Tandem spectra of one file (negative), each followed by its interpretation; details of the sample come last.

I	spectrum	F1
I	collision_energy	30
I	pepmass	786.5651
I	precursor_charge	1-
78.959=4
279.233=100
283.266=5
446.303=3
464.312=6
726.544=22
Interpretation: [M+HCOO]- of PC O-34:3, C42H80NO7P. Eluted at 1077 s.
Annotated peaks: 78.959 O3P-; 279.233 C18H31O2-; 726.544 C41H77NO7P- (loss of C2H4O2)

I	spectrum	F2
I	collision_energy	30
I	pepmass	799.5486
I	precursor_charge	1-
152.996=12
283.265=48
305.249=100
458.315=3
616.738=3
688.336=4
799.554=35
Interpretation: Lipid: PG 18:0_20:3 (C44H81O10P, [M-H]-). Eluted at 1074 s.
Annotated peaks: 152.996 C3H6O5P-; 283.265 C18H35O2-; 305.249 C20H33O2-; 799.554 C44H80O10P- precursor

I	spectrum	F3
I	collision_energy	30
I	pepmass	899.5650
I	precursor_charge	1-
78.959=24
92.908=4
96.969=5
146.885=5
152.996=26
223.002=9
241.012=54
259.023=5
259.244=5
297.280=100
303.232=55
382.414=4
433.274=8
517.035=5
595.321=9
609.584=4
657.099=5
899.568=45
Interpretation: Lipid: PI 19:0_20:4 (C48H85O13P, [M-H]-). Eluted at 1063 s.
Annotated peaks: 78.959 O3P-; 96.969 H2O4P-; 152.996 C3H6O5P-; 223.002 C6H8O7P-; 241.012 C6H10O8P-; 259.023 C6H12O9P-; 259.244 C19H31-; 297.280 C19H37O2-; 303.232 C20H31O2-; 433.274 C29H37O3-; 609.584 C39H77O4-; 899.568 C48H84O13P- precursor

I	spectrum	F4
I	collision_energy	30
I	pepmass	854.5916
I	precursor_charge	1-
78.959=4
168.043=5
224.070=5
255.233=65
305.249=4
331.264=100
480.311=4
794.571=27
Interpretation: Head-group and chain ions give phosphatidylcholine: PC 16:0_22:4, C46H84NO8P, [M+HCOO]-. Eluted at 1073 s.
Annotated peaks: 168.043 C4H11NO4P-; 224.070 C7H15NO5P-; 255.233 C16H31O2-; 331.264 C22H35O2-; 794.571 C45H81NO8P- (loss of C2H4O2)

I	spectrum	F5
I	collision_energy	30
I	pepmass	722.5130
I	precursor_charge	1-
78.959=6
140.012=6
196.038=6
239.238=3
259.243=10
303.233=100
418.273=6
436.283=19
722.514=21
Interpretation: The ion is C41H73NO7P-. Likely class: Glycerophospholipids. Eluted at 1098 s.
Annotated peaks: 78.959 O3P-; 140.012 C2H7NO4P-; 196.038 C5H11NO5P-; 259.243 C19H31-; 303.233 C20H31O2-; 418.273 C21H41NO5P-; 436.283 C21H43NO6P-; 722.514 C41H73NO7P- precursor

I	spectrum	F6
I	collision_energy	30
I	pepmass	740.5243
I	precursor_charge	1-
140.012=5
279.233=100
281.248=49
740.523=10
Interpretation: Lipid: PE 18:1_18:2 (C41H76NO8P, [M-H]-). Eluted at 1065 s.
Annotated peaks: 140.012 C2H7NO4P-; 279.233 C18H31O2-; 281.248 C18H33O2-; 740.523 C41H75NO8P- precursor

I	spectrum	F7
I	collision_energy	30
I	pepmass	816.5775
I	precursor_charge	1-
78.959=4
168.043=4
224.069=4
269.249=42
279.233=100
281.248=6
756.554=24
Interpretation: Fragments are those of a phosphatidylcholine. Mass fits PC 17:0_18:2, C43H82NO8P, as [M+HCOO]-. Eluted at 1076 s.
Annotated peaks: 269.249 C17H33O2-; 279.233 C18H31O2-; 281.248 C18H33O2-; 756.554 C42H79NO8P- (loss of C2H4O2)

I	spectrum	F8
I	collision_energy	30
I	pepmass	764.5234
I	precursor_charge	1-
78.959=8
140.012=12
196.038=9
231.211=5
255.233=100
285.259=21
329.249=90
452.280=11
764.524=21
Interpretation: Fragments are those of a phosphatidylethanolamine. Mass fits PE 16:0_22:5, C43H76NO8P, as [M-H]-. Double-bond positions are not determined. Eluted at 1080 s.
Annotated peaks: 78.959 O3P-; 140.012 C2H7NO4P-; 196.038 C5H11NO5P-; 231.211 C17H27-; 255.233 C16H31O2-; 285.259 C21H33-; 329.249 C22H33O2-; 764.524 C43H75NO8P- precursor

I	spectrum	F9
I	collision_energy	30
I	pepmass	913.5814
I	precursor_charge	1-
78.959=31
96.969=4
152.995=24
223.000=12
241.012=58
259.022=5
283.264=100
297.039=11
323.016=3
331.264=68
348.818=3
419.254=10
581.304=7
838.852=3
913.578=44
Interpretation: Fragments are those of a phosphatidylinositol. Mass fits PI 18:0_22:4, C49H87O13P, as [M-H]-. Eluted at 1081 s.
Annotated peaks: 78.959 O3P-; 96.969 H2O4P-; 152.995 C3H6O5P-; 223.000 C6H8O7P-; 241.012 C6H10O8P-; 259.022 C6H12O9P-; 283.264 C18H35O2-; 331.264 C22H35O2-; 913.578 C49H86O13P- precursor

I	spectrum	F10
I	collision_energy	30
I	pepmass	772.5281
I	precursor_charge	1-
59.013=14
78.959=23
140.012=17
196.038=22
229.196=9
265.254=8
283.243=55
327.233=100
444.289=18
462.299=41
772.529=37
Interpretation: The ion is C45H75NO7P-. Eluted at 1065 s.
Annotated peaks: 59.013 C2H3O2-; 78.959 O3P-; 140.012 C2H7NO4P-; 196.038 C5H11NO5P-; 229.196 C17H25-; 265.254 C18H33O-; 283.243 C21H31-; 327.233 C22H31O2-; 444.289 C23H43NO5P-; 462.299 C23H45NO6P-; 772.529 C45H75NO7P- precursor

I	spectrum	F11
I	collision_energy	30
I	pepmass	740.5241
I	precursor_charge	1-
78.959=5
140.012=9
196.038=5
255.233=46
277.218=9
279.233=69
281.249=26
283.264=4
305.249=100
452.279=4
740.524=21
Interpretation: Level 3: PE 36:3 | C41H76NO8P | [M-H]-. Only the total of carbons and double bonds is known. Eluted at 1087 s.
Annotated peaks: 78.959 O3P-; 140.012 C2H7NO4P-; 196.038 C5H11NO5P-; 255.233 C16H31O2-; 277.218 C18H29O2-; 279.233 C18H31O2-; 281.249 C18H33O2-; 305.249 C20H33O2-; 740.524 C41H75NO8P- precursor

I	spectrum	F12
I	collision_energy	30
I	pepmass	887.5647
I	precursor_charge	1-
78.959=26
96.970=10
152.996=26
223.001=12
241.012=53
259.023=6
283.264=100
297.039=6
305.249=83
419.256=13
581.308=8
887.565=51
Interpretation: [M-H]- of PI 18:0_20:3, C47H85O13P (rule-based lipid annotation). Eluted at 1083 s.
Annotated peaks: 78.959 O3P-; 96.970 H2O4P-; 152.996 C3H6O5P-; 223.001 C6H8O7P-; 241.012 C6H10O8P-; 259.023 C6H12O9P-; 283.264 C18H35O2-; 297.039 C9H14O9P-; 305.249 C20H33O2-; 419.256 C21H40O6P-; 581.308 C27H50O11P-; 887.565 C47H84O13P- precursor

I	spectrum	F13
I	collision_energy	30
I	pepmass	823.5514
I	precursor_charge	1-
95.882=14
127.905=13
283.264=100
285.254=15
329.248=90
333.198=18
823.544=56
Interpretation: Best ion formula, uncertain: C46H80O10P-. Eluted at 1074 s.
Annotated peaks: 283.264 C18H35O2-; 329.248 C22H33O2-; 823.544 C46H80O10P- precursor

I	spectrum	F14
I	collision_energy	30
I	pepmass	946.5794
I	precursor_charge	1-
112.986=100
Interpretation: The ion is C50H86NNaO12P-. Another ion of the same compound would help confirm this. Eluted at 1082 s.
Annotated peaks: 112.986 C2H2NaO4-

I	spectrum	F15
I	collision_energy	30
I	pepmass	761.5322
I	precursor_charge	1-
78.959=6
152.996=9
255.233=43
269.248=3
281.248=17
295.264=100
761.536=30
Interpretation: Level 3: PG 16:0_19:1 | C41H79O10P | [M-H]-. Eluted at 1069 s.
Annotated peaks: 78.959 O3P-; 152.996 C3H6O5P-; 255.233 C16H31O2-; 281.248 C18H33O2-; 295.264 C19H35O2-; 761.536 C41H78O10P- precursor

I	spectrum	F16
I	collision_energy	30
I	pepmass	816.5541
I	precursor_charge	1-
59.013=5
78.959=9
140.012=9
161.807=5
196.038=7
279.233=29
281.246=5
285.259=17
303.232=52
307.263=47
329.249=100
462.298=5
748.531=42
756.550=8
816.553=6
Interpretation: Likely formula C47H80NO8P ([M-H]-, ion C47H79NO8P-). Eluted at 1095 s.
Annotated peaks: 59.013 C2H3O2-; 78.959 O3P-; 140.012 C2H7NO4P-; 196.038 C5H11NO5P-; 279.233 C18H31O2-; 285.259 C21H33-; 303.232 C20H31O2-; 307.263 C20H35O2-; 329.249 C22H33O2-; 462.298 C23H45NO6P-; 816.553 C47H79NO8P- precursor

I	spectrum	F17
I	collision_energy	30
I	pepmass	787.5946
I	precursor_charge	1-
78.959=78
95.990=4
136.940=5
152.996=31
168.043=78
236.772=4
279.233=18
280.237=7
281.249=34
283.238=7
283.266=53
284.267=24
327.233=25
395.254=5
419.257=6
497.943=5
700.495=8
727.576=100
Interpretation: Lipid: SM 37:2;O2 (C42H83N2O6P, [M+HCOO]-). Eluted at 1061 s.
Annotated peaks: 78.959 O3P-; 152.996 C3H6O5P-; 168.043 C4H11NO4P-; 279.233 C18H31O2-; 281.249 C18H33O2-; 283.238 C16H31N2O2-; 327.233 C22H31O2-; 395.254 C21H35N2O5-; 419.257 C21H40O6P-; 727.576 C41H80N2O6P- (loss of C2H4O2)

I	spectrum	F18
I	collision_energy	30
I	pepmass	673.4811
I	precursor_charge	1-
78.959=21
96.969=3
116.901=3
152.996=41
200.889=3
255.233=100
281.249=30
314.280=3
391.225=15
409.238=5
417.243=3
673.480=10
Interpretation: [M-H]- of PA 16:0_18:1, C37H71O8P (rule-based lipid annotation). Eluted at 1079 s.
Annotated peaks: 78.959 O3P-; 152.996 C3H6O5P-; 255.233 C16H31O2-; 281.249 C18H33O2-; 391.225 C19H36O6P-; 673.480 C37H70O8P- precursor

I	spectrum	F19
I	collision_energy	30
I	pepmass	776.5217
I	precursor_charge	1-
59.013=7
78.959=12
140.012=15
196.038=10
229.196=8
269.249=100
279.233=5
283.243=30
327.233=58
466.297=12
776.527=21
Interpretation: Head-group and chain ions give phosphatidylethanolamine: PE 17:0_22:6, C44H76NO8P, [M-H]-. Chain lengths come from the fragments; sn-positions and double-bond positions are open. Eluted at 1069 s.
Annotated peaks: 59.013 C2H3O2-; 78.959 O3P-; 140.012 C2H7NO4P-; 196.038 C5H11NO5P-; 229.196 C17H25-; 269.249 C17H33O2-; 279.233 C18H31O2-; 283.243 C21H31-; 327.233 C22H31O2-; 466.297 C29H40NO4-; 776.527 C44H75NO8P- precursor

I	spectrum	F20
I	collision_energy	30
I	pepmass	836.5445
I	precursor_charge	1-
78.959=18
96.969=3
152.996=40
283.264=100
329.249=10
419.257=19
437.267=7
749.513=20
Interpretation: Fragments are those of a phosphatidylserine. Mass fits PS 18:0_22:5, C46H80NO10P, as [M-H]-. Chain lengths come from the fragments; sn-positions and double-bond positions are open. Eluted at 1068 s.
Annotated peaks: 78.959 O3P-; 152.996 C3H6O5P-; 283.264 C18H35O2-; 329.249 C22H33O2-; 419.257 C21H40O6P-; 437.267 C21H42O7P-; 749.513 C43H74O8P- (loss of C3H5NO2)

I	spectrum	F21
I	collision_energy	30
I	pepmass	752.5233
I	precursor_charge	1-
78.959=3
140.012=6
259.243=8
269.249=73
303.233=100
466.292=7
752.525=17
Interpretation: Fragments are those of a phosphatidylethanolamine. Mass fits PE 17:0_20:4, C42H76NO8P, as [M-H]-. Eluted at 1087 s.
Annotated peaks: 140.012 C2H7NO4P-; 259.243 C19H31-; 269.249 C17H33O2-; 303.233 C20H31O2-; 752.525 C42H75NO8P- precursor

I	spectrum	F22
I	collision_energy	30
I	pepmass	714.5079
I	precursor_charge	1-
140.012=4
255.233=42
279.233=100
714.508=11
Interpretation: phosphatidylethanolamine; PE 16:0_18:2; C39H74NO8P; [M-H]-. Eluted at 1063 s.
Annotated peaks: 255.233 C16H31O2-; 279.233 C18H31O2-; 714.508 C39H73NO8P- precursor

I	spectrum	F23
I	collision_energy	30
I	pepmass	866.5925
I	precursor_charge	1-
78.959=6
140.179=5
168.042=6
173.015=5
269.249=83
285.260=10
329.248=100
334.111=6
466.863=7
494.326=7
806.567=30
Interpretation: phosphatidylcholine; PC 17:0_22:5; C47H84NO8P; [M+HCOO]-. Eluted at 1090 s.
Annotated peaks: 78.959 O3P-; 168.042 C4H11NO4P-; 269.249 C17H33O2-; 329.248 C22H33O2-; 494.326 C24H49NO7P-

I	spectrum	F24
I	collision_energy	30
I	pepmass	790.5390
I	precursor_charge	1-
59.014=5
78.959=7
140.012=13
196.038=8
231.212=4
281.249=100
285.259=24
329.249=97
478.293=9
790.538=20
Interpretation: phosphatidylethanolamine; PE 18:1_22:5; C45H78NO8P; [M-H]-. Eluted at 1083 s.
Annotated peaks: 59.014 C2H3O2-; 78.959 O3P-; 140.012 C2H7NO4P-; 196.038 C5H11NO5P-; 231.212 C17H27-; 281.249 C18H33O2-; 285.259 C21H33-; 329.249 C22H33O2-; 478.293 C23H45NO7P-; 790.538 C45H77NO8P- precursor

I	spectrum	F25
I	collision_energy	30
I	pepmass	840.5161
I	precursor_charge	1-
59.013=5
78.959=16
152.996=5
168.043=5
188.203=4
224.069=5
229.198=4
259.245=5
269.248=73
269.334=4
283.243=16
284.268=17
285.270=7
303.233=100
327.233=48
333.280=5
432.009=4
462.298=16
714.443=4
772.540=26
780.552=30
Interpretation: [M-H+HCOONa]- of PE O-40:8, C45H76NO7P. Another ion of the same compound would help confirm this. Eluted at 1064 s.
Annotated peaks: 59.013 C2H3O2-; 78.959 O3P-; 269.248 C17H33O2-; 283.243 C21H31-; 303.233 C20H31O2-; 327.233 C22H31O2-; 333.280 C22H37O2-

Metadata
MS platform: Thermo Q Exactive Orbitrap
Method: negative mode
Run type: pooled QC
This injection: chromatography: Reversed phase; Imtakt Cadenza CD-C18 (150 x 2.1mm, 3um); material: Heart; sample source: Heart; genotype: WT
Project: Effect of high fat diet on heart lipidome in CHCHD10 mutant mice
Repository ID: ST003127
